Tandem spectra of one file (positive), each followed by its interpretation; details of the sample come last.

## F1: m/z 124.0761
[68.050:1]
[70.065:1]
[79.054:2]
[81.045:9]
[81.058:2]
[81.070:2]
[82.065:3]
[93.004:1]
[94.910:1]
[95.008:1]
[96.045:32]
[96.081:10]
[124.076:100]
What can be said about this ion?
The ion is C7H10NO+. (p = 0.99). Observed at 60 s.
Fragment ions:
  68.050 C4H6N+
  70.065 C4H8N+
  79.054 C6H7+
  81.070 C6H9+
  82.065 C5H8N+
  96.045 C5H6NO+
  96.081 C6H10N+
  124.076 C7H10NO+ precursor

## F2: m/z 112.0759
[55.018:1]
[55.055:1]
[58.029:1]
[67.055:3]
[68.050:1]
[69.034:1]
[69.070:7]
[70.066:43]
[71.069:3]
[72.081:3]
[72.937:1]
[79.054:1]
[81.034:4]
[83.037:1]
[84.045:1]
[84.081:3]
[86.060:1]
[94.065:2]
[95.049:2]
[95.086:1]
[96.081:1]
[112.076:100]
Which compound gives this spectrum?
The ion is C6H10NO+. (p = 0.98). Observed at 63 s.
Fragment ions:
  67.055 C5H7+
  69.070 C5H9+
  70.066 C4H8N+
  81.034 C5H5O+
  84.081 C5H10N+
  95.049 C6H7O+
  112.076 C6H10NO+ precursor

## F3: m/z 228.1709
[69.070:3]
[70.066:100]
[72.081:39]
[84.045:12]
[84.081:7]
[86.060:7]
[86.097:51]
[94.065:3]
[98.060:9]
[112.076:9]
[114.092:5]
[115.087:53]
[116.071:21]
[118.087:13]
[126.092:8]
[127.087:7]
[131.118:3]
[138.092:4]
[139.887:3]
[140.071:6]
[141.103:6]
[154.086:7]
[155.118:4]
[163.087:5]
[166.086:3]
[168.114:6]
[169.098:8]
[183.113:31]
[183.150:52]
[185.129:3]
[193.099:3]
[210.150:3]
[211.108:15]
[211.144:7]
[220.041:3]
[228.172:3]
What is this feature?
The ion is C11H22N3O2+. (p = 0.97). Observed at 59 s.
Fragment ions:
  70.066 C4H8N+
  72.081 C4H10N+
  84.045 C4H6NO+
  84.081 C5H10N+
  86.060 C4H8NO+
  86.097 C5H12N+
  98.060 C5H8NO+
  112.076 C6H10NO+
  114.092 C6H12NO+
  115.087 C5H11N2O+
  116.071 C5H10NO2+
  118.087 C5H12NO2+
  126.092 C7H12NO+
  127.087 C6H11N2O+
  140.071 C7H10NO2+
  141.103 C7H13N2O+
  154.086 C8H12NO2+
  155.118 C8H15N2O+
  168.114 C8H14N3O+
  169.098 C8H13N2O2+
  183.113 C9H15N2O2+
  183.150 C10H19N2O+
  211.144 C11H19N2O2+
  228.172 C11H22N3O2+ precursor

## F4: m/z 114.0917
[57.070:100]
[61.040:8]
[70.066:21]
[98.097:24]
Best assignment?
The ion is C6H12NO+. (p = 0.99). Observed at 66 s.
Fragment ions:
  57.070 C4H9+
  70.066 C4H8N+

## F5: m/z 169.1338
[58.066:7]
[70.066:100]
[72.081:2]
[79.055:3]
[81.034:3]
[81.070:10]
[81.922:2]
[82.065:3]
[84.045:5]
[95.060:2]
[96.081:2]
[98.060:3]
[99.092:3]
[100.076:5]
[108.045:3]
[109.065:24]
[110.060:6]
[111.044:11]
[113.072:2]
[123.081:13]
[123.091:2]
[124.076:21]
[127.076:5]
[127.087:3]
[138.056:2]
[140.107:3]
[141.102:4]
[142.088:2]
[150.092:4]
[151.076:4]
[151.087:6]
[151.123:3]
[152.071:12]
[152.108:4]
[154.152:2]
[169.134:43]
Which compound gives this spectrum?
The ion is C9H17N2O+. (p = 1.00). Observed at 58 s.
Fragment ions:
  58.066 C3H8N+
  70.066 C4H8N+
  81.070 C6H9+
  84.045 C4H6NO+
  100.076 C5H10NO+
  109.065 C7H9O+
  110.060 C6H8NO+
  123.081 C8H11O+
  124.076 C7H10NO+
  141.102 C7H13N2O+
  169.134 C9H17N2O+ precursor

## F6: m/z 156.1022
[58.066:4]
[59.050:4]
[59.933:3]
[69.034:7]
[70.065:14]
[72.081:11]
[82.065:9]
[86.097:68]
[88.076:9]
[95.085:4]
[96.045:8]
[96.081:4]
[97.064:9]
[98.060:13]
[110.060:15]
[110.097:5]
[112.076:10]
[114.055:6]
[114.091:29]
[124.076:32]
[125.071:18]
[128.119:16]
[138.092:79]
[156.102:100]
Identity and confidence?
C8H14NO2+; most likely C8H13NO2 as [M+H]+. No structure assigned. (p = 0.88). Observed at 60 s.
Fragment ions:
  58.066 C3H8N+
  59.050 C3H7O+
  69.034 C4H5O+
  70.065 C4H8N+
  72.081 C4H10N+
  82.065 C5H8N+
  86.097 C5H12N+
  88.076 C4H10NO+
  95.085 C7H11+
  96.045 C5H6NO+
  96.081 C6H10N+
  97.064 C6H9O+
  98.060 C5H8NO+
  110.060 C6H8NO+
  110.097 C7H12N+
  112.076 C6H10NO+
  114.055 C5H8NO2+
  114.091 C6H12NO+
  124.076 C7H10NO+
  138.092 C8H12NO+
  156.102 C8H14NO2+ precursor

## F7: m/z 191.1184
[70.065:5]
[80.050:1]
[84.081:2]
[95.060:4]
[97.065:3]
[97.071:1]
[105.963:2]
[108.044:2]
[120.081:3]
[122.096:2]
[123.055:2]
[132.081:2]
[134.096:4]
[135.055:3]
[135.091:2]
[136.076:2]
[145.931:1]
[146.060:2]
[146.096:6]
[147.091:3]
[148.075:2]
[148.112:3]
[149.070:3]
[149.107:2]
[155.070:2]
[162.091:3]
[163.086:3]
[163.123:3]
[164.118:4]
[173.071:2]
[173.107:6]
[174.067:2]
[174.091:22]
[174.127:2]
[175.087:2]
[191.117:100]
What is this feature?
The ion is C11H15N2O+. (p = 0.99). Observed at 64 s.
Fragment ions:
  70.065 C4H8N+
  80.050 C5H6N+
  84.081 C5H10N+
  95.060 C5H7N2+
  97.065 C6H9O+
  108.044 C6H6NO+
  120.081 C8H10N+
  122.096 C8H12N+
  123.055 C6H7N2O+
  132.081 C9H10N+
  134.096 C9H12N+
  135.055 C7H7N2O+
  135.091 C8H11N2+
  136.076 C8H10NO+
  146.060 C9H8NO+
  146.096 C10H12N+
  147.091 C9H11N2+
  148.075 C9H10NO+
  148.112 C10H14N+
  149.070 C8H9N2O+
  149.107 C9H13N2+
  163.086 C9H11N2O+
  163.123 C10H15N2+
  173.107 C11H13N2+
  174.091 C11H12NO+
  175.087 C10H11N2O+
  191.117 C11H15N2O+ precursor

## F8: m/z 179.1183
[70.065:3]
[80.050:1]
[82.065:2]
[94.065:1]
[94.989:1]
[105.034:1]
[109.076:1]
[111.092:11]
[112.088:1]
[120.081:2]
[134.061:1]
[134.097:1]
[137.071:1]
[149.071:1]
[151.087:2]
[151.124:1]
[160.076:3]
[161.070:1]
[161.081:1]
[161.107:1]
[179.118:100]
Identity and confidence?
The ion is C10H15N2O+. (p = 0.99). Observed at 59 s.
Fragment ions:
  70.065 C4H8N+
  80.050 C5H6N+
  82.065 C5H8N+
  94.065 C6H8N+
  105.034 C7H5O+
  109.076 C6H9N2+
  111.092 C6H11N2+
  120.081 C8H10N+
  134.061 C8H8NO+
  134.097 C9H12N+
  137.071 C7H9N2O+
  149.071 C8H9N2O+
  151.087 C8H11N2O+
  151.124 C9H15N2+
  161.107 C10H13N2+
  179.118 C10H15N2O+ precursor

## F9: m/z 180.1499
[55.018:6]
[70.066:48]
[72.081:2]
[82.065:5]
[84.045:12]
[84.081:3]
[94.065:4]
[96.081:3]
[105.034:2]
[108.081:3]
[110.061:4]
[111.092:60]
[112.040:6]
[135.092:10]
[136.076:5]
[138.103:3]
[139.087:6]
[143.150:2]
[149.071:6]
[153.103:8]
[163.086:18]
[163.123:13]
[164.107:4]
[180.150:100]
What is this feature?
The ion is C10H18N3+. (p = 0.99). Observed at 62 s.
Fragment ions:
  70.066 C4H8N+
  82.065 C5H8N+
  84.081 C5H10N+
  94.065 C6H8N+
  96.081 C6H10N+
  108.081 C7H10N+
  111.092 C6H11N2+
  135.092 C8H11N2+
  138.103 C7H12N3+
  163.123 C10H15N2+
  180.150 C10H18N3+ precursor

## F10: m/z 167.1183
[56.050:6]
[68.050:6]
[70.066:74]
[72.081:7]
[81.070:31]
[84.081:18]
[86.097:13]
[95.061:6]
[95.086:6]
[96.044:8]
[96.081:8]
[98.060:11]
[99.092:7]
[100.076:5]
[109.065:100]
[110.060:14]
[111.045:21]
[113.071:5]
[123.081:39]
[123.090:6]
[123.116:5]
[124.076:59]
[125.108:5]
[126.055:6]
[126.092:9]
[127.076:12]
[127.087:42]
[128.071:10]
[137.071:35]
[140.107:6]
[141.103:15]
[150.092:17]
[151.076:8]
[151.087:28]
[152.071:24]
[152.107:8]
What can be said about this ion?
The ion is C9H15N2O+. (p = 0.98). Observed at 66 s.
Fragment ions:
  56.050 C3H6N+
  68.050 C4H6N+
  70.066 C4H8N+
  72.081 C4H10N+
  81.070 C6H9+
  84.081 C5H10N+
  86.097 C5H12N+
  95.061 C5H7N2+
  95.086 C7H11+
  96.044 C5H6NO+
  96.081 C6H10N+
  98.060 C5H8NO+
  99.092 C5H11N2+
  100.076 C5H10NO+
  109.065 C7H9O+
  110.060 C6H8NO+
  113.071 C5H9N2O+
  123.081 C8H11O+
  124.076 C7H10NO+
  125.108 C7H13N2+
  126.092 C7H12NO+
  127.087 C6H11N2O+
  137.071 C7H9N2O+
  140.107 C8H14NO+
  141.103 C7H13N2O+
  150.092 C9H12NO+
  151.087 C8H11N2O+

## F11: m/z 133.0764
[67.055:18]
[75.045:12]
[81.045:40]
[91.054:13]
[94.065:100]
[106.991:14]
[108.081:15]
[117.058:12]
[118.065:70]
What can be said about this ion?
Ion formula probably C8H9N2+. (p = 0.78). Observed at 62 s.
Fragment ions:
  67.055 C5H7+
  81.045 C4H5N2+
  91.054 C7H7+
  94.065 C6H8N+
  117.058 C8H7N+•

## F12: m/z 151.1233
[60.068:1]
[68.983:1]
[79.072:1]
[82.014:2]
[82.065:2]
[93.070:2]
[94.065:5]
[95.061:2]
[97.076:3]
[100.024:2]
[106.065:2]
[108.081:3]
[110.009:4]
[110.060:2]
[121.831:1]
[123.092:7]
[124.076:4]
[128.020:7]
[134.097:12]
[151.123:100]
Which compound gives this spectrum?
The ion is C9H15N2+. (p = 0.97). Observed at 59 s.
Fragment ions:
  82.065 C5H8N+
  93.070 C7H9+
  94.065 C6H8N+
  95.061 C5H7N2+
  97.076 C5H9N2+
  106.065 C7H8N+
  108.081 C7H10N+
  123.092 C7H11N2+
  134.097 C9H12N+
  151.123 C9H15N2+ precursor

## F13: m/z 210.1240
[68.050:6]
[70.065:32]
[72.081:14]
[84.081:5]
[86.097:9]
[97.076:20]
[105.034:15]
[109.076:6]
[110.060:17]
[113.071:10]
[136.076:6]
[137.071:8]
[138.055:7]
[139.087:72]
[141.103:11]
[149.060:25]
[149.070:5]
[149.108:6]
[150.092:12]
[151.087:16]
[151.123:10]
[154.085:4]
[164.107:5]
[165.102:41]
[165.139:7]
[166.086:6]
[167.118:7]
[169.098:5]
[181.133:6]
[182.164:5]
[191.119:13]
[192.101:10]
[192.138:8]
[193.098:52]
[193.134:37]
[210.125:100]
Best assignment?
The ion is C10H16N3O2+. (p = 0.97). Observed at 67 s.
Fragment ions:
  68.050 C4H6N+
  70.065 C4H8N+
  72.081 C4H10N+
  84.081 C5H10N+
  86.097 C5H12N+
  97.076 C5H9N2+
  105.034 C7H5O+
  109.076 C6H9N2+
  110.060 C6H8NO+
  113.071 C5H9N2O+
  136.076 C8H10NO+
  137.071 C7H9N2O+
  138.055 C7H8NO2+
  139.087 C7H11N2O+
  141.103 C7H13N2O+
  149.060 C9H9O2+
  149.108 C9H13N2+
  150.092 C9H12NO+
  151.087 C8H11N2O+
  151.123 C9H15N2+
  165.102 C9H13N2O+
  166.086 C9H12NO2+
  167.118 C9H15N2O+
  169.098 C8H13N2O2+
  193.098 C10H13N2O2+
  210.125 C10H16N3O2+ precursor

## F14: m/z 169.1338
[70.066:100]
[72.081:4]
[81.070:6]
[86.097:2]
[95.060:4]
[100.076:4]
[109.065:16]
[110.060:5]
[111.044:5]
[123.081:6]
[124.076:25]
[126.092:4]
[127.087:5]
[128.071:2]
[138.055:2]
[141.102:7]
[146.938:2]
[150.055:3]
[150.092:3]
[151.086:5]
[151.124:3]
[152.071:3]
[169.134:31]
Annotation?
The ion is C9H17N2O+. (p = 1.00). Observed at 64 s.
Fragment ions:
  70.066 C4H8N+
  81.070 C6H9+
  109.065 C7H9O+
  110.060 C6H8NO+
  123.081 C8H11O+
  124.076 C7H10NO+
  127.087 C6H11N2O+
  141.102 C7H13N2O+
  169.134 C9H17N2O+ precursor

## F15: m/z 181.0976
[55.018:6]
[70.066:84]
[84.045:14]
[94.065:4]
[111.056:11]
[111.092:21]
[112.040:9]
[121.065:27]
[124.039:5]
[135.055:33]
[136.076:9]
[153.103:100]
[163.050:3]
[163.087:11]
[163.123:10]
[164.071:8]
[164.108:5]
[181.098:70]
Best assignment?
The ion is C9H13N2O2+. (p = 0.99). Observed at 66 s.
Fragment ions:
  55.018 C3H3O+
  70.066 C4H8N+
  84.045 C4H6NO+
  111.056 C5H7N2O+
  111.092 C6H11N2+
  112.040 C5H6NO2+
  121.065 C8H9O+
  124.039 C6H6NO2+
  135.055 C7H7N2O+
  136.076 C8H10NO+
  153.103 C8H13N2O+
  163.087 C9H11N2O+
  164.071 C9H10NO2+
  181.098 C9H13N2O2+ precursor

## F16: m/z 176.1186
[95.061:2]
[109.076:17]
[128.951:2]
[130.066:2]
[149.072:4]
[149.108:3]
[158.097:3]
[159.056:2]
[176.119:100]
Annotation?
The ion is C10H14N3+. (p = 0.98). Observed at 62 s.
Fragment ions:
  95.061 C5H7N2+
  109.076 C6H9N2+
  130.066 C9H8N+
  149.108 C9H13N2+
  176.119 C10H14N3+ precursor

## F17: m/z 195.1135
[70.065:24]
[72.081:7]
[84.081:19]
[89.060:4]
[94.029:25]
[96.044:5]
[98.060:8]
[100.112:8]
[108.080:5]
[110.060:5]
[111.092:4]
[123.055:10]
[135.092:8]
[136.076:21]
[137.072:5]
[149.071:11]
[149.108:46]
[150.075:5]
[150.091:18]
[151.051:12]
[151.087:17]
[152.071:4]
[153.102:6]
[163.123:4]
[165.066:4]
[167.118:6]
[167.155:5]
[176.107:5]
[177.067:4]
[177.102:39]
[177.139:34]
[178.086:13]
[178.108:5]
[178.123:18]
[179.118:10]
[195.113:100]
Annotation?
The ion is C10H15N2O2+. (p = 0.91). Observed at 63 s.
Fragment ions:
  70.065 C4H8N+
  72.081 C4H10N+
  84.081 C5H10N+
  94.029 C5H4NO+
  96.044 C5H6NO+
  98.060 C5H8NO+
  108.080 C7H10N+
  110.060 C6H8NO+
  111.092 C6H11N2+
  123.055 C6H7N2O+
  135.092 C8H11N2+
  136.076 C8H10NO+
  137.072 C7H9N2O+
  149.071 C8H9N2O+
  149.108 C9H13N2+
  150.091 C9H12NO+
  151.051 C7H7N2O2+
  151.087 C8H11N2O+
  152.071 C8H10NO2+
  153.102 C8H13N2O+
  165.066 C8H9N2O2+
  167.118 C9H15N2O+
  177.102 C10H13N2O+
  178.086 C10H12NO2+
  195.113 C10H15N2O2+ precursor

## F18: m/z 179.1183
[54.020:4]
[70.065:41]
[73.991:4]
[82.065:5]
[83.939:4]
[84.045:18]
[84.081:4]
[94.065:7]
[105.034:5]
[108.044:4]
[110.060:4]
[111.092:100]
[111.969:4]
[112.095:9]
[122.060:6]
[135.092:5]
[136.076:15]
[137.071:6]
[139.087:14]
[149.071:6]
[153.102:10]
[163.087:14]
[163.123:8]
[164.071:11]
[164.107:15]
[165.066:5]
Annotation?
The ion is C10H15N2O+. (p = 0.94). Observed at 60 s.
Fragment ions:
  70.065 C4H8N+
  82.065 C5H8N+
  84.045 C4H6NO+
  94.065 C6H8N+
  105.034 C7H5O+
  108.044 C6H6NO+
  111.092 C6H11N2+
  122.060 C7H8NO+
  135.092 C8H11N2+
  136.076 C8H10NO+
  137.071 C7H9N2O+
  139.087 C7H11N2O+
  149.071 C8H9N2O+
  153.102 C8H13N2O+
  163.087 C9H11N2O+

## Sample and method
Organism or sample type: Homo sapiens
Instrument: Q Exactive
Material: tooth crown (enamel and dentin)
Method: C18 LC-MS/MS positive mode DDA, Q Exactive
Treatment: hydrogen peroxide bleaching
Dataset: phase 3 300 human teeth samples
